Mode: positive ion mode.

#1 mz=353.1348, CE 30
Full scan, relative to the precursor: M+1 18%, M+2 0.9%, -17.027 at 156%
160.0758 100 C10H10NO+
287.1046 9
289.0999 10
304.2080 2
335.0853 2
336.1075 17 C16H18NO7+ loss of NH3
Ion formula C16H21N2O7+; adduct and structure open. Likely class: Organooxygen compounds. Confidence 1.00. tR 84 s.

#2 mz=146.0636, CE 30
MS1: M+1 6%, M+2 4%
55.0547 75 C4H7+ loss of C2H5NOS
61.0109 62 C2H5S+ loss of C4H7NO
65.0059 27 CH5OS+ loss of C5H7N
70.0654 8 C4H8N+ loss of C2H4OS
75.0265 13 C3H7S+ loss of C3H5NO
81.0334 24 C5H5O+ loss of CH7NS
82.0652 53 C5H8N+ loss of CH4OS
85.0335 6
87.0265 61 C4H7S+ loss of C2H5NO
98.0601 51 C5H8NO+ loss of CH4S
101.0422 68 C5H9S+ loss of CH3NO
128.0702 6
129.0368 16 C6H9OS+ loss of NH3
146.0630 100 C6H12NOS+ precursor
Ion formula C6H12NOS+; adduct and structure open. Likely class: Sulfoxides. Confidence 1.00. tR 85 s.

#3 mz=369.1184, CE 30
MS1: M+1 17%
69.0337 8 C4H5O+
97.0285 4
119.0493 3
127.0390 6 C6H7O3+
147.0442 5 C9H7O2+
175.0392 27 C10H7O3+
207.0654 100 C11H11O4+
225.0757 1
351.1084 3
369.1214 2 C17H21O9+ precursor
Ion formula C17H21O9+; adduct and structure open. Likely class: Cinnamic acids and derivatives. Confidence 1.00. tR 85 s.

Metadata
Species: Arabidopsis thaliana
Acquired on: Thermo Q Exactive HF hybrid Orbitrap
Sample: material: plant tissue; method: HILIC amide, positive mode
Study: Arabidopsis Nit1 knockout metabolomics
